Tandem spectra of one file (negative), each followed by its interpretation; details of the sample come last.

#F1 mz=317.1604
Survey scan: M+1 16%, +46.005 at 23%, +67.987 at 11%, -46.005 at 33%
50-100%:
59.014 [C2H3O2-],99.045 [C5H7O2-]
10-50%:
65.013,87.009 [C3H3O3-],143.989,307.213,317.162 [C15H25O7- precursor]
The ion is C15H25O7-. RT 14.5 min. Energy setting: 30.

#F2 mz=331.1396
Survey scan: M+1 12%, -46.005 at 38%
50-100%:
59.014 [C2H3O2-]
10-50%:
87.008 [C3H3O3-],271.120
0-10%:
113.061 [C6H9O2-]
The ion is C15H23O8-. RT 14.5 min. Energy setting: 30.

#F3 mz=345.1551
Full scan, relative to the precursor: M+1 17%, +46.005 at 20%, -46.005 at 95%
50-100%:
59.014 [C2H3O2-]
10-50%:
57.035 [C3H5O-],87.009 [C3H3O3-],113.061 [C6H9O2-],178.926,257.008,345.156 [C16H25O8- precursor]
The ion is C16H25O8-. RT 14.5 min. Energy setting: 30.

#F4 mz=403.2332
50-100%:
59.014 [C2H3O2-]
10-50%:
113.061 [C6H9O2-],247.054,288.790
The ion is C20H35O8-. RT 14.5 min. Energy setting: 30.

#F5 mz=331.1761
50-100%:
59.014 [C2H3O2-]
10-50%:
271.119 [C13H19O6- (C3H8O lost)]
0-10%:
83.044,86.917,87.009 [C3H3O3-],145.140,182.154
The ion is C16H27O7-. RT 14.6 min. Energy setting: 30.

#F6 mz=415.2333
50-100%:
59.014 [C2H3O2-]
10-50%:
87.009 [C3H3O3-],99.074,143.071 [C7H11O3-],148.155,185.082 [C9H13O4-],274.061
The ion is C21H35O8-. RT 14.6 min. Energy setting: 30.

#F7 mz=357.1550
50-100%:
59.014 [C2H3O2-],143.071 [C7H11O3-]
10-50%:
87.008 [C3H3O3-],92.931,113.061 [C6H9O2-],133.883,167.943
The ion is C17H25O8-. RT 14.6 min. Energy setting: 30.

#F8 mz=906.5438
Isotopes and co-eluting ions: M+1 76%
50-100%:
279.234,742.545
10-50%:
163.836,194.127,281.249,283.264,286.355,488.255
Unassigned. RT 14.6 min. Energy setting: 30.

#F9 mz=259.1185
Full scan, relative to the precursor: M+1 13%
50-100%:
59.014 [C2H3O2-],87.009 [C3H3O3-],259.119 [C12H19O6- precursor]
10-50%:
57.035 [C3H5O-],143.071 [C7H11O3-],144.921,240.774
The ion is C12H19O6-. RT 14.6 min. Energy setting: 30.

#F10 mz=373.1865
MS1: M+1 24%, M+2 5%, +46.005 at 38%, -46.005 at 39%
50-100%:
59.014 [C2H3O2-]
10-50%:
57.034 [C3H5O-],113.061 [C6H9O2-],127.900,143.072 [C7H11O3-],152.951
The ion is C18H29O8-. RT 14.6 min. Energy setting: 30.

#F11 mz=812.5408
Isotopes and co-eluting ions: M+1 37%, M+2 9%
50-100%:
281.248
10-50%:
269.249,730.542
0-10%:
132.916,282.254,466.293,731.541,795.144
No confident match or formula. RT 14.6 min. Energy setting: 30.

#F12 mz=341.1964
50-100%:
59.014 [C2H3O2-],87.008 [C3H3O3-],121.085
The ion is C18H29O6-. RT 14.6 min. Energy setting: 30.

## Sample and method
Species: Caenorhabditis elegans
Instrument: Thermo Orbitrap ID-X Tribrid
Time: day 1 adult
Method: negative mode lipidomics, C18
Material: whole worms (day 1 adults)
Genotype: osm-8(dr170) mutant
Medium: NGM plates with OP50, 51 mM NaCl
Sample: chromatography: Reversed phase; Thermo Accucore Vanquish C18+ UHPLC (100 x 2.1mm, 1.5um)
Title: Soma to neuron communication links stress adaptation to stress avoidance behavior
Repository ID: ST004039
